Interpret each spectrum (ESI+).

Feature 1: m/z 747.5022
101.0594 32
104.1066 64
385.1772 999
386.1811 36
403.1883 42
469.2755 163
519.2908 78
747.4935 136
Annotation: No annotation. RT = 709 s

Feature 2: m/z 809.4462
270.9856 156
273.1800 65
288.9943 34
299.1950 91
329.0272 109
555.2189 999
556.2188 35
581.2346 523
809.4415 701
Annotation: Unknown. RT = 731 s

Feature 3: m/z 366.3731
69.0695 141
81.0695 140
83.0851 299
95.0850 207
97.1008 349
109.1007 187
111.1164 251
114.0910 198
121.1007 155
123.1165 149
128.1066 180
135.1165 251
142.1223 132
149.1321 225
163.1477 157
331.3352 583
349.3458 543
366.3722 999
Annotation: Likely formula C24H47NO ([M+H]+, ion C24H48NO+). Estimated probability 0.97. RT = 733 s.
Fragment ions: 366.3722 precursor | 349.3458 C24H45O+ (NH3 lost) | 331.3352 C24H43+ (H2O + NH3 lost) | 163.1477 C12H19+ | 149.1321 C11H17+ | 142.1223 C8H16NO+ | 135.1165 C10H15+ | 128.1066 C7H14NO+ | 123.1165 C9H15+ | 121.1007 C9H13+ | 114.0910 C6H12NO+ | 111.1164 C8H15+ | 109.1007 C8H13+ | 97.1008 C7H13+ | 95.0850 C7H11+ | 83.0851 C6H11+ | 81.0695 C6H9+ | 69.0695 C5H9+

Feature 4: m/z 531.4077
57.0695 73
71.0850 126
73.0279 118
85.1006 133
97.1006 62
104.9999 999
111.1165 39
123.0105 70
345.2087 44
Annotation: [M+H]+ of C30H58O5S; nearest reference CCCCCCCCCCCCOC(=O)CCSCCC(=O)OCCCCCCC(O)CCCCC, or a close isomer. Branching and double-bond position are not determined by this spectrum. RT = 736 s.
Fragment ions: 345.2087 C18H33O4S+ | 123.0105 C3H7O3S+ | 111.1165 C8H15+ | 104.9999 C3H5O2S+ | 97.1006 C7H13+ | 85.1006 C6H13+ | 73.0279 C3H5O2+ | 71.0850 C5H11+

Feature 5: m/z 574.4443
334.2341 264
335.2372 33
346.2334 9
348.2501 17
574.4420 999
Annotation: Likely formula C33H61NO5 ([M+Na]+, ion C33H61NNaO5+). Estimated probability 0.99. RT = 753 s.
Fragment ions: 574.4420 precursor | 348.2501 C19H35NNaO3+ | 334.2341 C18H33NNaO3+
Structure candidates for C33H61NO5 [M+Na]+, most likely first: CC(C)CCCCCCCC=CCCC(=O)OC(CCCCCCCCCCC(C)C)CC(=O)NCC(=O)O 24% | 2-[8-[(Z)-pentadec-9-enoyl]oxyhexadecanoylamino]acetic acid, CCCCCC=CCCCCCCCC(=O)OC(CCCCCCCC)CCCCCCC(=O)NCC(=O)O 13% | other 63%

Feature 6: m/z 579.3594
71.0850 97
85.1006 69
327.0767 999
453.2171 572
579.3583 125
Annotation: Likely formula C36H51O4P ([M+H]+, ion C36H52O4P+). Estimated probability 0.97. RT = 760 s.
Fragment ions: 579.3583 precursor | 453.2171 C27H34O4P+ | 327.0767 C18H16O4P+ | 85.1006 C6H13+ | 71.0850 C5H11+
Structure candidates for C36H51O4P [M+H]+, most likely first: bis(4-nonylphenyl) phenyl phosphate, CCCCCCCCCc1ccc(OP(=O)(Oc2ccccc2)Oc2ccc(CCCCCCCCC)cc2)cc1 5% | bis(2-nonylphenyl) phenyl phosphate, CCCCCCCCCc1ccccc1OP(=O)(Oc1ccccc1)Oc1ccccc1CCCCCCCCC 5% | other 90%

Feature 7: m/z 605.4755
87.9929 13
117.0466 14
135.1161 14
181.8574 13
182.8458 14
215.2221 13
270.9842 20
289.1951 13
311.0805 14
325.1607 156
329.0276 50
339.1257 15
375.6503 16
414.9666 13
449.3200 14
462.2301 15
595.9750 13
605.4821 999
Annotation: Unassigned. RT = 793 s

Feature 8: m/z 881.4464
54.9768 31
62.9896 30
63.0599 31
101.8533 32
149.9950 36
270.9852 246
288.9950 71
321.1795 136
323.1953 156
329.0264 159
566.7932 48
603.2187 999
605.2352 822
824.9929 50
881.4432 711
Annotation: Unknown. RT = 794 s

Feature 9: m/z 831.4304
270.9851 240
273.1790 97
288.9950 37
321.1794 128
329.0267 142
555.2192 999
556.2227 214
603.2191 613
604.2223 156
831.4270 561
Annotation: Unknown. RT = 820 s

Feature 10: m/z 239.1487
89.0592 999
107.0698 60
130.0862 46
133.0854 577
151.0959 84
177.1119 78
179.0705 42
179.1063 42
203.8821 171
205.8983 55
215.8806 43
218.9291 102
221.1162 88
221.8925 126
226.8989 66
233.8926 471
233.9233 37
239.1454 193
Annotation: Likely formula C10H22O6 ([M+H]+, ion C10H23O6+). Estimated probability 0.93. RT = 851 s.
Fragment ions: 239.1454 precursor | 177.1119 C8H17O4+ (C2H6O2 lost) | 151.0959 C6H15O4+ (C4H8O2 lost) | 133.0854 C6H13O3+ | 107.0698 C4H11O3+ | 89.0592 C4H9O2+
Structure candidates for C10H22O6 [M+H]+, most likely first: pentaethylene glycol, OCCOCCOCCOCCOCCO 32% | other 68%

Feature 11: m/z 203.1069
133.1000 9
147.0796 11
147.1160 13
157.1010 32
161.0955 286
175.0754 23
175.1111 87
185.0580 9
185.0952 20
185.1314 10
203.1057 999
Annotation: Ion formula C13H15O2+; adduct and structure open. Estimated probability 1.00. RT = 893 s.
Fragment ions: 203.1057 precursor | 185.0952 C13H13O+ (H2O lost) | 175.1111 C12H15O+ (CO lost) | 175.0754 C11H11O2+ (C2H4 lost) | 161.0955 C11H13O+ (C2H2O lost) | 157.1010 C12H13+ (CH2O2 lost) | 147.1160 C11H15+ (C2O2 lost)

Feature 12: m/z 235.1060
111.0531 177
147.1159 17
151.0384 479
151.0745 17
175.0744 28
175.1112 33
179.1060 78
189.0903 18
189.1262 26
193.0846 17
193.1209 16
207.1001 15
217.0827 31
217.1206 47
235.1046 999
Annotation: Not annotated. RT = 900 s

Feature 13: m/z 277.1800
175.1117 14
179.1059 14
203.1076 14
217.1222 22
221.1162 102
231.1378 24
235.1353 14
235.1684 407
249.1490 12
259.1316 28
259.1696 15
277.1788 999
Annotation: Ion formula C17H25O3+; adduct and structure open. Estimated probability 0.99. RT = 902 s.
Fragment ions: 277.1788 precursor | 235.1684 C15H23O2+ (C2H2O lost) | 231.1378 C15H19O2+ (C2H6O lost) | 221.1162 C13H17O3+ (C4H8 lost) | 217.1222 C14H17O2+ (C3H8O lost)
Structure candidates for C17H24O3 [M+H]+, most likely first: (2,6-ditert-butyl-4-formylphenyl) acetate, CC(=O)Oc1c(C(C)(C)C)cc(C=O)cc1C(C)(C)C 9% | 1-(3,5-ditert-butyl-4-hydroxyphenyl)propane-1,2-dione, CC(=O)C(=O)c1cc(C(C)(C)C)c(O)c(C(C)(C)C)c1 6% | (2,4-ditert-butyl-6-formylphenyl) acetate, CC(=O)Oc1c(C=O)cc(C(C)(C)C)cc1C(C)(C)C 4% | 3,5-Di-tert-butyl-4-hydroxycinnamic acid, (E)-, CC(C)(C)c1cc(C=CC(=O)O)cc(C(C)(C)C)c1O 4% | other 77%

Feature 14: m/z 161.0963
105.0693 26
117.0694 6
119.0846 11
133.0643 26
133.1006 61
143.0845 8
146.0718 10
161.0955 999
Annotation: Ion formula C11H13O+; adduct and structure open. Possibly formed in the source. Estimated probability 1.00. RT = 905 s.
Fragment ions: 161.0955 precursor | 146.0718 C10H10O+• | 143.0845 C11H11+ (H2O lost) | 133.1006 C10H13+ (CO lost) | 133.0643 C9H9O+ (C2H4 lost) | 119.0846 C9H11+ (C2H2O lost) | 117.0694 C9H9+ (C2H4O lost) | 105.0693 C8H9+ (C3H4O lost)

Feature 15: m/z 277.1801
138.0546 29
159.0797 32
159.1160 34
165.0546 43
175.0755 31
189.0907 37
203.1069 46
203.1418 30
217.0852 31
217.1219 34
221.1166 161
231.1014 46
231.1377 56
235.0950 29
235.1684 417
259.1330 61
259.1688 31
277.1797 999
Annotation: Ion formula C17H25O3+; adduct and structure open. Estimated probability 0.99. RT = 952 s.
Fragment ions: 277.1797 precursor | 259.1688 C17H23O2+ (H2O lost) | 235.1684 C15H23O2+ (C2H2O lost) | 231.1377 C15H19O2+ (C2H6O lost) | 221.1166 C13H17O3+ (C4H8 lost) | 217.1219 C14H17O2+ (C3H8O lost) | 203.1418 C14H19O+ (C3H6O2 lost) | 203.1069 C13H15O2+ (C4H10O lost) | 189.0907 C12H13O2+ (C5H12O lost) | 175.0755 C11H11O2+ | 165.0546 C9H9O3+ | 159.1160 C12H15+ | 159.0797 C11H11O+
Structure candidates for C17H24O3 [M+H]+, most likely first: (2,6-ditert-butyl-4-formylphenyl) acetate, CC(=O)Oc1c(C(C)(C)C)cc(C=O)cc1C(C)(C)C 9% | 1-(3,5-ditert-butyl-4-hydroxyphenyl)propane-1,2-dione, CC(=O)C(=O)c1cc(C(C)(C)C)c(O)c(C(C)(C)C)c1 6% | (2,4-ditert-butyl-6-formylphenyl) acetate, CC(=O)Oc1c(C=O)cc(C(C)(C)C)cc1C(C)(C)C 4% | 3,5-Di-tert-butyl-4-hydroxycinnamic acid, (E)-, CC(C)(C)c1cc(C=CC(=O)O)cc(C(C)(C)C)c1O 4% | other 77%

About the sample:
Source given for the study: environmental samples
Acquired on: LTQ Orbitrap Elite
Material: seawater or river water
Latitude and longitude as deposited: 32.87 N, 117.26 W
Extract: PPL solid-phase extraction
Setting: surf zone
Method: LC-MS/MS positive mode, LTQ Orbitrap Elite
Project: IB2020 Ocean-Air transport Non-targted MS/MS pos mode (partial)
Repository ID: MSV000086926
